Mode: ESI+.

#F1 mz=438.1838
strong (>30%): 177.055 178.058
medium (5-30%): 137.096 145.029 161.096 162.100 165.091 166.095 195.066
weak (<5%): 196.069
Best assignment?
Not annotated. Eluted at 647 s.

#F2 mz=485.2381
strong (>30%): 137.096 [C9H13O+] 161.096 [C11H13O+] 165.091 [C10H13O2+] 207.102 [C12H15O3+]
medium (5-30%): 107.050 [C7H7O+] 109.102 [C8H13+] 147.081 [C10H11O+] 179.107 [C11H15O2+] 189.091 [C12H13O2+] 225.112 [C12H17O4+]
Annotation?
The ion is C24H37O10+. Eluted at 646 s.

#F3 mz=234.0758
strong (>30%): 188.071 [C11H10NO2+ loss of CH2O2] 234.076 [precursor]
medium (5-30%): 133.101 160.076 [C10H10NO+ loss of C2H2O3]
weak (<5%): 69.071 134.105 151.112 162.055 189.075 216.066
Annotation?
Likely formula C12H11NO4 ([M+H]+, ion C12H12NO4+). Eluted at 646 s.

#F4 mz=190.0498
strong (>30%): 172.040 [C10H6NO2+ loss of H2O] 190.050 [precursor]
medium (5-30%): 85.065 86.097 87.100 116.050 [C8H6N+ loss of C2H2O3] 143.126 162.055 [C9H8NO2+ loss of CO]
weak (<5%): 57.071 133.106
Which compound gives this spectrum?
Likely formula C10H7NO3 ([M+H]+, ion C10H8NO3+). Eluted at 640 s.

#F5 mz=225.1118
strong (>30%): 137.096 [C9H13O+ loss of C3H4O3] 161.096 [C11H13O+ loss of CH2O2 + H2O] 165.091 [C10H13O2+ loss of C2H4O2]
medium (5-30%): 107.050 [C7H7O+ loss of C5H10O3] 109.102 [C8H13+ loss of C4H4O4] 133.101 [C10H13+ loss of C2H4O4] 143.086 147.081 [C10H11O+ loss of C2H6O3] 179.107 [C11H15O2+ loss of CH2O2] 189.091 [C12H13O2+ loss of 2 H2O]
Annotation?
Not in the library, but it fragments like Hydroxyphenyllactic acid (O=C(O)C(O)Cc1ccc(O)cc1) offset by +42.0470 = +C3H6. Ion C12H17O4+, neutral C12H16O4. The link is tentative. Eluted at 647 s.

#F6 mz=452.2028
strong (>30%): 75.045 [C3H7O2+] 93.055 [C3H9O3+]
medium (5-30%): 57.034 [C3H5O+] 106.066 [C7H8N+] 132.045 [C8H6NO+] 150.055 [C8H8NO2+] 225.103 [C14H13N2O+] 269.093 343.130 [C18H19N2O5+ loss of C3H11NO3] 417.167 [C21H25N2O7+ loss of H2O + NH3]
Best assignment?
Likely formula C21H26N2O8 ([M+NH4]+, ion C21H30N3O8+). Likely class: Benzene and substituted derivatives. Eluted at 643 s.
Chance of each structure for C21H26N2O8 [M+NH4]+: O=C(Nc1ccc(Cc2ccc(NC(=O)OCC(O)CO)cc2)cc1)OCC(O)CO (in silico) 0.21; O=C(Nc1ccc(Cc2ccc(NC(=O)OC(CO)CO)cc2)cc1)OC(CO)CO 0.06; not listed 0.73

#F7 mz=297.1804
strong (>30%): 70.066 [C4H8N+] 154.123 [C9H16NO+ loss of C6H9NO3] 182.118 [C10H16NO2+ loss of C5H9NO2]
medium (5-30%): 167.045 [C7H7N2O3+ loss of C8H18O] 233.130 [C13H17N2O2+ loss of C2H8O2] 234.124 280.130
weak (<5%): 123.081 177.055 209.118
Which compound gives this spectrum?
Likely formula C15H24N2O4 ([M+H]+, ion C15H25N2O4+). Eluted at 644 s.

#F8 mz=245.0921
strong (>30%): 159.092 [C10H11N2+ loss of C3H2O3] 162.100 185.071 [C11H9N2O+ loss of C2H4O2] 227.082 [C13H11N2O2+ loss of H2O]
medium (5-30%): 97.065 [C6H9O+ loss of C7H4N2O2] 137.096 166.095 184.076 [C12H10NO+ loss of CH3NO2] 201.103 [C12H13N2O+ loss of CO2] 245.092 [precursor]
Which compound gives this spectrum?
Ion formula probably C13H13N2O3+. Eluted at 646 s.

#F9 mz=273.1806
strong (>30%): 86.097 [C5H12N+ loss of C8H13NO4] 128.107 [C7H14NO+ loss of C6H11NO3]
medium (5-30%): 72.082 [C4H10N+] 84.082 [C5H10N+ loss of C8H15NO4] 118.087 [C5H12NO2+ loss of C8H13NO2] 156.102 [C8H14NO2+ loss of C5H11NO2]
weak (<5%): 114.092 [C6H12NO+ loss of C7H13NO3] 123.081 [C8H11O+ loss of C5H14N2O3]
What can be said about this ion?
Likely formula C13H24N2O4 ([M+H]+, ion C13H25N2O4+). Likely class: Carboxylic acids and derivatives. Eluted at 641 s.

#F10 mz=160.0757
strong (>30%): 118.065 [C8H8N+ loss of C2H2O] 132.081 [C9H10N+ loss of CO] 160.076 [precursor]
medium (5-30%): 105.070 [C8H9+ loss of C2HNO] 113.964 133.101 143.086
weak (<5%): 85.065 128.062 131.073
What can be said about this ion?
The ion is C10H10NO+. Likely class: Indoles and derivatives. May be an in-source fragment. Eluted at 648 s.

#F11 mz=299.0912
strong (>30%): 69.034 [C4H5O+] 129.055 [C6H9O3+ loss of C11H6O2] 135.081 [C9H11O+ loss of C8H4O4] 281.081 [C17H13O4+ loss of H2O] 299.092 [precursor]
medium (5-30%): 83.050 [C5H7O+] 85.029 [C4H5O2+] 107.086 111.045 [C6H7O2+ loss of C11H8O3] 147.065
Annotation?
Ion formula probably C17H15O5+. Eluted at 641 s.

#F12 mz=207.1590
strong (>30%): 73.066 [C4H9O+ loss of C6H14O3] 175.039
medium (5-30%): 59.050 [C3H7O+ loss of C7H16O3] 91.055 [C7H7+ loss of C3H16O4] 119.050 120.081 131.107 [C7H15O2+ loss of C3H8O2] 147.044 161.096 189.039
Best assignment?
Likely formula C10H22O4 ([M+H]+, ion C10H23O4+). Likely class: Organooxygen compounds. Eluted at 640 s.
Chance of each structure for C10H22O4 [M+H]+: COCC(C)OCC(C)OCC(C)O 0.22; 2-[2-(2-methoxypropoxy)propoxy]propan-1-ol, COC(C)COC(C)COC(C)CO 0.07; 3-[3-(3-methoxypropoxy)propoxy]propan-1-ol, COCCCOCCCOCCCO 0.05; not listed 0.66

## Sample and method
Organism or sample type: Mus musculus
Instrument: Q-Exactive
Study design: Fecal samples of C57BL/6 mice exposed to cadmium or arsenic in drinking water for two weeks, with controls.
Time: 2 weeks exposure
Material: feces
Strain: C57BL/6
Medium: drinking water
Method: nanoLC Q-Exactive positive DDA
Study: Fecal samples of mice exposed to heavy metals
